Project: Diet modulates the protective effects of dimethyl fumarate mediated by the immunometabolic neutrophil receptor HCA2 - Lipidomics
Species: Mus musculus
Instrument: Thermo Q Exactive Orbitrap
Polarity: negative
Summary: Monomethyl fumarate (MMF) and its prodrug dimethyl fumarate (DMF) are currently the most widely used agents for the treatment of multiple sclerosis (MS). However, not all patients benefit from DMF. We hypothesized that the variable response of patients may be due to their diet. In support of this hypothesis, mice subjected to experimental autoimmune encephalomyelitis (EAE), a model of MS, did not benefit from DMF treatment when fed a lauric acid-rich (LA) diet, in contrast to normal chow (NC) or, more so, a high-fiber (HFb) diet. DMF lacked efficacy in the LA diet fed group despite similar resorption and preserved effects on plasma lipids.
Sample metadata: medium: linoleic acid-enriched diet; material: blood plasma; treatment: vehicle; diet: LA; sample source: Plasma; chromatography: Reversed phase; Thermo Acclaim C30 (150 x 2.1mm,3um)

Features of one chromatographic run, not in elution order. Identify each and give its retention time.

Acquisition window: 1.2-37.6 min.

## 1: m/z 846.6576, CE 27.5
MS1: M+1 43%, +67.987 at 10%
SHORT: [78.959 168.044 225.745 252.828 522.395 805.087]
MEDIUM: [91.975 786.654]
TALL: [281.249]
Likely formula C46H92NO7P ([M+HCOO]-, ion C47H93NO9P-). Class: Glycerophospholipids. Retention time: 16.6 min.
Peak assignments: 78.959: O3P-; 168.044: C4H11NO4P-; 281.249: C18H33O2-; 522.395: C27H57NO6P-

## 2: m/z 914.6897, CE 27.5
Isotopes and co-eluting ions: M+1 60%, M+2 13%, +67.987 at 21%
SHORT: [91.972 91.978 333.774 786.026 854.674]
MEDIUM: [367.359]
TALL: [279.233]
Fragments are those of a phosphatidylcholine. Mass fits PC 18:2_24:0, C50H96NO8P, as [M+HCOO]-. Retention time: 17.3 min.
Peak assignments: 279.233: C18H31O2-; 367.359: C24H47O2-

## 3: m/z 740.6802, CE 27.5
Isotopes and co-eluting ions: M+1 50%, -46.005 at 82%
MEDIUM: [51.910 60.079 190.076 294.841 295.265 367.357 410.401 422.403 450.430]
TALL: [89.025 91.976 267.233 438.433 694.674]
Composition C45H90NO6-; not identified further. Class: Sphingolipids. Retention time: 18.4 min.
Peak assignments: 89.025: C3H5O3-; 267.233: C17H31O2-; 295.265: C19H35O2-; 367.357: C24H47O2-; 410.401: C26H52NO2-; 422.403: C27H52NO2-; 438.433: C28H56NO2-; 450.430: C29H56NO2-; 694.674: C44H88NO4- loss of CH2O2

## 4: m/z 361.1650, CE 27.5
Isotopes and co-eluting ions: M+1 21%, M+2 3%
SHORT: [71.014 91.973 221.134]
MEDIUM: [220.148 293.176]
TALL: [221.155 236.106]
Formula C20H26O6 ([M-H]-), rings plus double bonds: 8. No structure assigned. Retention time: 17.6 min.
Peak assignments: 71.014: C3H3O2-; 221.155: C14H21O2- loss of C6H4O4

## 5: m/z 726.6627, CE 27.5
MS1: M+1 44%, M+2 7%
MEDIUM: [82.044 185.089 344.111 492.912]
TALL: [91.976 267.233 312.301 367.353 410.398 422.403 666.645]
Composition C44H88NO6-; not identified further. Class: Sphingolipids. Retention time: 17.3 min.
Peak assignments: 267.233: C17H31O2-; 410.398: C26H52NO2-; 422.403: C27H52NO2-; 666.645: C42H84NO4- loss of C2H4O2

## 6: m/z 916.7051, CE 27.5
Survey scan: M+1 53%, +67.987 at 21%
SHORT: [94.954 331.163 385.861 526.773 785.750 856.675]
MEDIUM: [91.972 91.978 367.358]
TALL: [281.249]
Head-group and chain ions give phosphatidylcholine: PC 18:1_24:0, C50H98NO8P, [M+HCOO]-. Retention time: 18.1 min.
Peak assignments: 94.954: O4P-; 281.249: C18H33O2-; 367.358: C24H47O2-

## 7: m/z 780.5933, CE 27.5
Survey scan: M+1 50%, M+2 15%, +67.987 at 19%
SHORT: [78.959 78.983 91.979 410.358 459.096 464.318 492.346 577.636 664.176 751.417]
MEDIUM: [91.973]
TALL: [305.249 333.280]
Likely formula C45H84NO7P ([M-H]-, ion C45H83NO7P-). Class: Glycerophospholipids. Retention time: 15.5 min.
Peak assignments: 305.249: C20H33O2-; 333.280: C22H37O2-; 464.318: C23H47NO6P-; 492.346: C25H51NO6P-

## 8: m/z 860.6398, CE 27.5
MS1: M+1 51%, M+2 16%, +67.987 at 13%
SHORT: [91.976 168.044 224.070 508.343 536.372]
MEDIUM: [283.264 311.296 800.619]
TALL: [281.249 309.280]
Level 3: PC 38:1 | C46H90NO8P | [M+HCOO]-. Retention time: 15.2 min.
Peak assignments: 168.044: C4H11NO4P-; 281.249: C18H33O2-; 283.264: C18H35O2-; 309.280: C20H37O2-; 311.296: C20H39O2-; 536.372: C27H55NO7P-; 800.619: C45H87NO8P- loss of C2H4O2

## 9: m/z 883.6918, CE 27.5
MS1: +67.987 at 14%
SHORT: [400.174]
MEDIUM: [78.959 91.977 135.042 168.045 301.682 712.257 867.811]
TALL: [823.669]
SM 44:3;O2, C49H95N2O6P, [M+HCOO]-; sphingomyelin by its class-specific fragments. Retention time: 15.2 min.
Peak assignments: 78.959: O3P-; 135.042: C3H7N2O4-; 823.669: C48H92N2O6P- loss of C2H4O2

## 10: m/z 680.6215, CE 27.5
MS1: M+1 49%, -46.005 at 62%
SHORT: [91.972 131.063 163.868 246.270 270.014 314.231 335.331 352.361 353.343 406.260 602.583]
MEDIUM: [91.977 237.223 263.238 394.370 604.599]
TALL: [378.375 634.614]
Composition C42H82NO5-; not identified further. Class: Sphingolipids. Retention time: 17.5 min.
Peak assignments: 237.223: C16H29O-; 263.238: C18H31O-; 335.331: C23H43O-; 352.361: C23H46NO-; 353.343: C23H45O2-; 378.375: C25H48NO-; 394.370: C25H48NO2-; 634.614: C41H80NO3- loss of CH2O2

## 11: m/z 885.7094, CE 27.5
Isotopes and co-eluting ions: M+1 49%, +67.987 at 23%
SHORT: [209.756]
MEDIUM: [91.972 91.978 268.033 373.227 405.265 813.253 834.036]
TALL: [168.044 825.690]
Level 3: SM 44:2;O2 | C49H97N2O6P | [M+HCOO]-. Retention time: 16.6 min.
Peak assignments: 168.044: C4H11NO4P-; 825.690: C48H94N2O6P- loss of C2H4O2

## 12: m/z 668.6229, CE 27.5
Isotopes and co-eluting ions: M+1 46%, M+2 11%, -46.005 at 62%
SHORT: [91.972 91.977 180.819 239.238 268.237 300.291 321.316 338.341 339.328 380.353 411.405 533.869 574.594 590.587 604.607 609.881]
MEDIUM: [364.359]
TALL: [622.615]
Composition C41H82NO5-; not identified further. Class: Sphingolipids. Retention time: 17.2 min.
Peak assignments: 239.238: C16H31O-; 321.316: C22H41O-; 339.328: C22H43O2-; 364.359: C24H46NO-; 380.353: C24H46NO2-; 574.594: C39H76NO- loss of C2H6O4; 590.587: C39H76NO2- loss of C2H6O3; 622.615: C40H80NO3- loss of CH2O2

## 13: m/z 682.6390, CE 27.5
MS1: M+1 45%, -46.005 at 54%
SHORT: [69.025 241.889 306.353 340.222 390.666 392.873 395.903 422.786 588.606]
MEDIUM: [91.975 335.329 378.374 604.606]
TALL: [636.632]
Composition C42H84NO5-; not identified further. Class: Sphingolipids. Retention time: 17.9 min.
Peak assignments: 378.374: C25H48NO-; 588.606: C40H78NO- loss of C2H6O4; 604.606: C40H78NO2- loss of C2H6O3; 636.632: C41H82NO3- loss of CH2O2

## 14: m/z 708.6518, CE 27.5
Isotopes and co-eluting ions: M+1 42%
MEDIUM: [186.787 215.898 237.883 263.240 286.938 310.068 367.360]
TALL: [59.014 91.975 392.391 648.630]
Composition C44H86NO5-; not identified further. Class: Sphingolipids. Retention time: 18.0 min.
Peak assignments: 59.014: C2H3O2-; 263.240: C18H31O-; 367.360: C24H47O2-; 392.391: C26H50NO-; 648.630: C42H82NO3- loss of C2H4O2

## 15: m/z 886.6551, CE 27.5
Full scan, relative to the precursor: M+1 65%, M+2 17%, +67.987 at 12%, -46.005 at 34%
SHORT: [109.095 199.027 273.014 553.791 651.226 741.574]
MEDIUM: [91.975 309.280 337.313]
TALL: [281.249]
Composition C49H93NO10P-; not identified further. Class: Glycerophospholipids. Retention time: 15.0 min.
Peak assignments: 281.249: C18H33O2-; 309.280: C20H37O2-; 337.313: C22H41O2-

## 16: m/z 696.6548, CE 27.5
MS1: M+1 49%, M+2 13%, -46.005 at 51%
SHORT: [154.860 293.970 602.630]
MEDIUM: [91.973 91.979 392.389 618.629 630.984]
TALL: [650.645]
Composition C43H86NO5-; not identified further. Class: Sphingolipids. Another ion of the same compound would help confirm this. Retention time: 18.5 min.
Peak assignments: 392.389: C26H50NO-; 602.630: C41H80NO- loss of C2H6O4; 650.645: C42H84NO3- loss of CH2O2
